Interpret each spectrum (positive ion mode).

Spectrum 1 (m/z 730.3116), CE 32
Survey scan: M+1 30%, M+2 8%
730.312/100 C27H44N11O13+ (precursor); 501.238/65 C14H33N10O10+; 70.065/33 C4H8N+; 386.214/29; 255.109/27 C10H15N4O4+; 272.136/19; 112.087/18 C5H10N3+; 196.061/18; 404.190/15; 633.267/15; 185.057/13; 115.086/12 C5H11N2O+; 212.102/11 C7H12N6O2+•; 116.071/10 C5H10NO2+; 195.075/10; 289.162/10 C10H21N6O4+; 226.129/10; 484.187/9; 213.089/8 C10H9N6+; 88.039/8 C3H6NO2+; 616.240/8; 209.102/8; 713.284/8 C27H41N10O13+; 87.055/7 C3H7N2O+; 387.164/7; 70.029/7 C3H4NO+; 254.126/7; 615.256/6 C18H37N11O13+•; 157.109/6 C6H13N4O+; 113.071/6 C5H9N2O+; 194.093/6 C9H12N3O2+; 370.139/5; 171.077/5 C7H11N2O3+; 230.114/5; 290.148/4 C11H16N9O+; 140.082/4 C6H10N3O+
What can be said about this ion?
Ion C27H44N11O13+, likely [M+H]+ of C27H43N11O13; structure open. Likely class: Peptidomimetics. (p = 0.97). Observed at 2.4 min.
Candidates for C27H43N11O13 [M+H]+, with the chance of each: N=C(N)NCCCC(NC(=O)C(CC(=O)O)NC(=O)C(CC(=O)O)NC(=O)C(N)CC(N)=O)C(=O)NC(CC(N)=O)C(=O)N1CCCC1C(=O)O (in silico) (11%); none of these (89%)

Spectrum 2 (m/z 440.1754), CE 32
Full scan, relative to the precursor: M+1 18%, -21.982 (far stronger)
440.175/100 C16H27N5NaO8+ (precursor); 325.148/31 C12H22N4NaO5+; 395.154/16 C15H24N4NaO7+; 312.116/13; 423.149/13 C16H24N4NaO8+; 169.059/10 C5H10N2NaO3+; 280.127/9 C11H19N3NaO4+; 266.111/7 C10H17N3NaO4+; 197.090/7 C7H14N2NaO3+; 213.048/7 C6H10N2NaO5+; 151.048/6 C5H8N2NaO2+; 308.122/5 C12H19N3NaO5+; 152.032/4 C5H7NNaO3+; 350.132/3; 267.095/3 C10H16N2NaO5+; 294.105/3 C8H16N5O7+; 378.126/2 C15H21N3NaO7+; 268.127/2 C10H19N3NaO4+; 295.093/2 C13H15N2O6+; 239.100/1; 222.120/1 C6H16N5O4+; 351.159/1; 195.038/1; 123.053/1; 322.137/1; 367.159/1; 167.043/1; 110.035/1; 168.027/1; 124.036/1; 98.021/1; 406.119/1; 110.052/1; 249.085/1; 196.022/1; 140.032/1
Identity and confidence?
Ion C16H27N5NaO8+, likely [M+Na]+ of C16H27N5O8; structure open. (p = 0.97). Observed at 2.4 min.

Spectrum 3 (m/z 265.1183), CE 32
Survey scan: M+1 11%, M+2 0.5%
265.118/100 C13H17N2O4+ (precursor); 178.050/80 C9H8NO3+; 196.061/48 C9H10NO4+; 247.108/13 C13H15N2O3+; 150.019/9 C7H4NO3+; 168.029/3; 122.060/2; 84.081/1; 139.003/1; 70.065/1; 150.054/1; 129.102/1
Identity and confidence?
Ion C13H17N2O4+, likely [M+H]+ of C13H16N2O4; structure open. (p = 0.76). Observed at 2.4 min.

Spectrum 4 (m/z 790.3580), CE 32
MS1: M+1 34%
129.102/100 C6H13N2O+; 72.081/63 C4H10N+; 790.358/54 C31H52N9O15+ (precursor); 355.161/49; 240.135/45 C11H18N3O3+; 239.150/42 C11H19N4O2+; 373.172/32; 84.081/32 C5H10N+; 84.045/27 C4H6NO+; 262.140/24 C10H20N3O5+; 101.071/22 C4H9N2O+; 372.188/17; 772.348/17 C31H50N9O14+; 546.288/16; 383.156/15; 284.087/15 C11H14N3O6+; 337.151/14; 390.198/12; 226.119/10 C10H16N3O3+; 181.061/10 C8H9N2O3+; 400.183/9; 222.124/9 C11H16N3O2+; 257.161/8 C11H21N4O3+; 227.064/7; 272.123/7; 228.135/7 C10H18N3O3+; 157.098/7 C7H13N2O2+; 401.168/7; 145.061/6 C5H9N2O3+; 244.129/6 C10H18N3O4+; 302.098/6; 173.056/6 C6H9N2O4+; 529.230/6 C14H37N6O15+; 511.218/6; 102.055/6 C4H8NO2+; 129.066/5 C5H9N2O2+
What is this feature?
Ion C31H52N9O15+, likely [M+H]+ of C31H51N9O15; structure open. (p = 0.94). Observed at 2.4 min.

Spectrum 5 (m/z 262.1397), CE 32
84.081/100 C5H10N+; 262.140/41 C10H20N3O5+ (precursor); 129.102/24 C6H13N2O+; 245.113/19 C10H17N2O5+; 70.065/9 C4H8N+; 101.107/7 C5H13N2+; 147.113/4 C6H15N2O2+; 88.039/4; 254.126/3; 226.744/3; 116.071/2; 84.044/2; 130.086/2; 87.055/1; 244.129/1; 204.070/1; 70.029/1; 251.032/1; 218.071/1; 209.091/1; 228.086/1
Annotation?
The ion is C10H20N3O5+. Likely class: Carboxylic acids and derivatives. (p = 1.00). Observed at 2.4 min.

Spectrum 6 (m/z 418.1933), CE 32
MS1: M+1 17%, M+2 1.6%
147.077/100 C5H11N2O3+; 72.081/52 C4H10N+; 130.050/42 C5H8NO3+; 246.145/12 C10H20N3O4+; 418.192/9 C16H28N5O8+ (precursor); 244.129/8 C10H18N3O4+; 173.056/8 C6H9N2O4+; 272.123/8 C11H18N3O5+; 84.045/7 C4H6NO+; 226.118/5 C10H16N3O3+; 145.061/5 C5H9N2O3+; 101.071/4 C4H9N2O+; 227.104/4; 55.054/2; 127.050/2; 129.103/2; 400.184/1; 254.114/1; 229.119/1
Identity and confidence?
Ion C16H28N5O8+, likely [M+H]+ of C16H27N5O8; structure open. (p = 1.00). Observed at 2.4 min.
Candidates for C16H27N5O8 [M+H]+, with the chance of each: CC(C)C(NC(=O)CNC(=O)C(N)CC(=O)O)C(=O)NC(CCC(N)=O)C(=O)O (in silico) (7%); CC(C)C(NC(=O)C(CC(=O)O)NC(=O)CN)C(=O)NC(CCC(N)=O)C(=O)O (in silico) (6%); none of these (87%)

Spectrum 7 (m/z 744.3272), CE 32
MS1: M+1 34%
744.328/100 C28H46N11O13+ (precursor); 70.065/37 C4H8N+; 386.215/25 C15H28N7O5+; 112.087/22 C5H10N3+; 196.061/19 C9H10NO4+; 244.093/19 C9H14N3O5+; 647.275/18 C23H39N10O12+; 216.098/17 C8H14N3O4+; 255.110/16; 501.243/16; 515.221/15; 102.055/15 C4H8NO2+; 115.087/13 C5H11N2O+; 199.072/12 C8H11N2O4+; 212.104/11 C9H14N3O3+; 227.067/11; 87.055/10 C3H7N2O+; 116.071/10 C5H10NO2+; 195.076/10 C9H11N2O3+; 171.076/9 C7H11N2O3+; 226.082/9 C9H12N3O4+; 272.136/9 C10H18N5O4+; 289.161/9 C10H21N6O4+; 226.131/9 C9H16N5O2+; 230.113/8 C9H16N3O4+; 209.104/8 C9H13N4O2+; 213.087/8 C9H13N2O4+; 88.040/8 C3H6NO2+; 181.062/7 C8H9N2O3+; 498.192/7; 113.071/7 C5H9N2O+; 629.264/6 C23H37N10O11+; 140.082/6 C6H10N3O+; 369.157/6; 157.108/6; 194.092/5 C9H12N3O2+
Annotation?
Ion C28H46N11O13+, likely [M+H]+ of C28H45N11O13; structure open. Likely class: Polypeptides. (p = 0.99). Observed at 2.4 min.
Candidates for C28H45N11O13 [M+H]+, with the chance of each: N=C(N)NCCCC(NC(=O)C(CC(=O)O)NC(=O)C(CCC(=O)O)NC(=O)C(N)CC(N)=O)C(=O)NC(CC(N)=O)C(=O)N1CCCC1C(=O)O (in silico) (13%); none of these (87%)

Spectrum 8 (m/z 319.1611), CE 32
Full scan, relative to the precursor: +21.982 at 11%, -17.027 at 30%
319.161/100 C12H23N4O6+ (precursor); 220.071/8 C10H10N3O3+; 132.077/3 C4H10N3O2+; 258.108/2 C10H16N3O5+; 110.072/2 C5H8N3+; 183.124/2 C8H15N4O+; 218.868/2; 183.088/1 C7H11N4O2+; 168.077/1 C7H10N3O2+; 164.083/1; 188.093/1 C8H14NO4+; 170.056/1 C6H8N3O3+; 169.109/1 C7H13N4O+; 129.102/1 C6H13N2O+; 84.045/1 C4H6NO+; 291.139/1; 301.147/1; 220.885/1; 70.065/1 C4H8N+; 192.078/1 C9H10N3O2+; 117.055/1 C5H9O3+; 84.080/1 C5H10N+; 72.080/1 C4H10N+; 57.007/1; 306.052/1
Which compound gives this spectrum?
The ion is C12H23N4O6+. Another ion of the same compound would help confirm this. (p = 0.92). Observed at 2.4 min.

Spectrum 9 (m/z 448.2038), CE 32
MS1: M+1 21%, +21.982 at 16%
234.109/100 C8H16N3O5+; 147.077/43 C5H11N2O3+; 187.108/39 C8H15N2O3+; 217.082/26 C8H13N2O5+; 130.050/23 C5H8NO3+; 72.081/17 C4H10N+; 60.045/14 C2H6NO+; 215.102/12 C9H15N2O4+; 302.135/9 C12H20N3O6+; 448.198/8; 110.072/8 C5H8N3+; 199.072/8 C8H11N2O4+; 105.066/8 C3H9N2O2+; 216.098/7 C8H14N3O4+; 84.044/5 C4H6NO+; 430.191/5; 170.045/5 C7H8NO4+; 147.102/4 C7H15O3+; 141.101/4; 129.102/4; 181.060/4; 170.078/3; 84.081/3; 101.071/3; 139.909/2; 345.716/2
Which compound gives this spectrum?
Ion C17H30N5O9+, likely [M+H]+ of C17H29N5O9; structure open. Likely class: Polypeptides. (p = 1.00). Observed at 2.5 min.
Candidates for C17H29N5O9 [M+H]+, with the chance of each: CC(C)C(NC(=O)C(N)CC(=O)O)C(=O)NC(CO)C(=O)NC(CCC(N)=O)C(=O)O (in silico) (18%); none of these (82%)

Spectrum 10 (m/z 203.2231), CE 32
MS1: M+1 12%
129.139/100 C7H17N2+ (*CCCCNCCCN); 112.112/65; 203.223/21 C10H27N4+ (precursor); 84.081/6 C5H10N+; 58.065/3 C3H8N+; 72.081/3 C4H10N+; 126.055/2; 188.999/2; 85.028/2; 170.989/2; 185.006/1; 84.045/1
What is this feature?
[M+H]+ of Spermine (C10H26N4); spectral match. NCCCNCCCCNCCCN. (Organic nitrogen compounds > Organonitrogen compounds). Observed at 2.5 min.

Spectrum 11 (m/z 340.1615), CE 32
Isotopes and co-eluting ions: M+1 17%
340.163/100 C14H22N5O5+ (precursor); 166.098/42 C8H12N3O+; 322.154/11; 229.129/9 C9H17N4O3+; 84.044/7 C4H6NO+; 116.070/6 C5H10NO2+; 70.065/5 C4H8N+; 294.156/4 C13H20N5O3+; 211.119/4 C9H15N4O2+; 114.066/4 C4H8N3O+; 138.102/3 C7H12N3+; 84.081/3 C5H10N+; 110.071/2 C5H8N3+; 129.102/2; 72.081/2; 239.116/2; 302.785/1; 181.099/1; 209.094/1; 183.128/1; 184.109/1; 215.838/1; 194.096/1; 95.983/1; 100.932/1
Identity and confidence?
Tentative composition C14H22N5O5+. (p = 0.73). Observed at 2.5 min.
Candidates for C14H21N5O5 [M+H]+, with the chance of each: CC(=O)NC(Cc1cncn1C)C(=O)NC(CCC(N)=O)C(=O)O (in silico) (9%); CC(=O)NC(Cc1cn(C)cn1)C(=O)NC(CCC(N)=O)C(=O)O (in silico) (3%); none of these (88%)

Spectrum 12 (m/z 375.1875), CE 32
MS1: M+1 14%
262.104/100 C9H16N3O6+; 147.077/63 C5H11N2O3+; 130.050/52 C5H8NO3+; 86.097/46 C5H12N+; 375.188/40 C15H27N4O7+ (precursor); 133.060/16 C4H9N2O3+; 244.092/16; 245.079/15 C12H11N3O3+•; 84.045/13 C4H6NO+; 129.067/12 C5H9N2O2+; 229.118/10 C10H17N2O4+; 228.050/10 C9H10NO6+; 101.071/9 C4H9N2O+; 217.083/8 C8H13N2O5+; 216.097/8; 183.112/7 C9H15N2O2+; 70.029/7 C3H4NO+; 227.068/5; 262.167/5; 357.182/5; 199.072/5 C8H11N2O4+; 211.109/4; 358.161/3; 340.155/3; 246.143/3; 102.055/3; 198.087/3; 217.802/3; 302.924/2
What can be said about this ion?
Ion C15H27N4O7+, likely [M+H]+ of C15H26N4O7; structure open. Likely class: Carboxylic acids and derivatives. (p = 1.00). Observed at 2.5 min.

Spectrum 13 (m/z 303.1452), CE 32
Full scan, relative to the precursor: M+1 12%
110.071/100 C5H8N3+; 303.145/25 C15H19N4O3+ (precursor); 285.134/12; 257.140/7 C14H17N4O+; 156.077/7 C6H10N3O2+; 138.066/6; 174.095/5; 173.093/3; 83.061/3 C4H7N2+; 116.071/3; 212.118/3; 187.107/2; 117.074/2; 93.045/2 C5H5N2+; 120.082/1 C8H10N+; 84.045/1
What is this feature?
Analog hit: a known compound | O=C(Cc1ccccc1)NC(Cc1cnc[nH]1)C(=O)O | [M+H]+ | delta +29.0265 | +CH3N. Ion C15H19N4O3+, neutral C15H18N4O3. The scaffold is a hypothesis. Observed at 2.5 min.

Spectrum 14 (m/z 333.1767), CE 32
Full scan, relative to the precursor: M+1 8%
72.081/100 C4H10N+; 187.108/96 C8H15N2O3+; 147.077/74 C5H11N2O3+; 159.113/65 C7H15N2O2+; 234.109/63 C8H16N3O5+; 145.061/52 C5H9N2O3+; 333.177/21 C13H25N4O6+ (precursor); 90.055/19 C3H8NO2+; 117.066/14 C4H9N2O2+; 226.119/12 C10H16N3O3+; 315.166/8 C13H23N4O5+; 60.045/7 C2H6NO+; 216.099/6; 169.097/6 C8H13N2O2+; 55.055/6 C4H7+; 244.092/5 C9H14N3O5+; 101.071/4 C4H9N2O+; 141.102/4; 111.091/3; 129.066/3; 189.087/3; 234.054/2; 84.081/2; 110.072/2; 244.139/2; 221.101/2; 127.050/2; 114.091/2; 248.121/2; 171.076/2; 84.044/2; 142.085/2; 145.087/1; 234.190/1; 147.098/1; 234.150/1
What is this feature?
Ion C13H25N4O6+, likely [M+H]+ of C13H24N4O6; structure open. Likely class: Polypeptides. (p = 1.00). Observed at 2.5 min.
Candidates for C13H24N4O6 [M+H]+, with the chance of each: CC(NC(=O)CNC(=O)C(CO)NC(=O)C(N)C(C)C)C(=O)O (in silico) (23%); none of these (77%)

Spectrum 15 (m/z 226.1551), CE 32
209.129/100 C11H17N2O2+; 226.154/83 C11H20N3O2+ (precursor); 181.917/15; 125.072/13 C6H9N2O+; 208.035/10; 210.994/9; 84.081/7 C5H10N+; 199.928/7; 84.045/6 C4H6NO+; 72.081/6 C4H10N+; 70.065/5 C4H8N+; 129.103/5 C6H13N2O+; 210.023/5; 192.980/3; 212.007/3; 148.037/3; 90.976/3; 181.133/3; 153.067/2; 97.920/2
What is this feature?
Ion C11H20N3O2+, likely [M+H]+ of C11H19N3O2; structure open. Likely class: Carboxylic acids and derivatives. (p = 0.93). Observed at 2.5 min.
Candidates for C11H19N3O2 [M+H]+, with the chance of each: NCCCCC1NC(=O)C2CCCN2C1=O (40%); none of these (60%)

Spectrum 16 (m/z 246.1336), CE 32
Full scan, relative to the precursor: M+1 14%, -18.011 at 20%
200.128/100 C10H18NO3+; 218.011/71; 246.134/70 C11H20NO5+ (precursor); 228.123/60 C11H18NO4+; 200.001/39; 131.974/33; 183.912/25; 157.990/25; 182.117/23 C10H16NO2+; 86.096/19 C5H12N+; 131.058/17; 218.140/16 C10H20NO4+; 227.938/15; 147.969/13; 213.922/12; 201.923/7; 98.096/6 C6H12N+; 149.985/6; 87.031/6; 114.055/6 C5H8NO2+; 113.964/5; 117.958/5; 210.112/5; 164.108/5 C10H14NO+; 129.958/4; 176.001/4; 200.086/4; 128.964/4; 145.990/4; 227.991/4; 203.936/3; 69.070/3; 143.974/3; 171.970/3; 128.107/3; 144.102/3
Which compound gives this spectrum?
The ion is C11H20NO5+. (p = 0.97). Observed at 2.5 min.

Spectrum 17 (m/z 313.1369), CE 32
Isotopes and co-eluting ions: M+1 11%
168.063/100 C6H11NNaO3+; 299.062/7; 91.054/2; 281.051/2; 60.044/1; 110.071/1; 149.023/1
Identity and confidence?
The ion is C12H22N2NaO6+. (p = 0.98). Observed at 2.6 min.

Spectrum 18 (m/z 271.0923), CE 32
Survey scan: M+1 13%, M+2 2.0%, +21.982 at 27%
139.050/100 C6H7N2O2+; 140.034/13 C6H6NO3+; 122.024/7 C6H4NO2+; 271.091/6 C11H15N2O6+ (precursor); 133.049/4; 85.029/2; 115.039/2; 57.034/1
Annotation?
Ion C11H15N2O6+, likely [M+H]+ of C11H14N2O6; structure open. (p = 0.86). Observed at 2.6 min.
Candidates for C11H14N2O6 [M+H]+, with the chance of each: 1 Beta-ribofuranosylpyridin-4-one 3-carboxamide, NC(=O)c1cn(C2OC(CO)C(O)C2O)ccc1=O (7%); NC(=O)c1cccn(C2OC(CO)C(O)C2O)c1=O (6%); none of these (87%)

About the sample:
Source: Homo sapiens
Mass spectrometer: Thermo Q Exactive HF-X Orbitrap
Birth outcome: Live birth
Material: seminal plasma
Clinical group: normal semen quality
Sample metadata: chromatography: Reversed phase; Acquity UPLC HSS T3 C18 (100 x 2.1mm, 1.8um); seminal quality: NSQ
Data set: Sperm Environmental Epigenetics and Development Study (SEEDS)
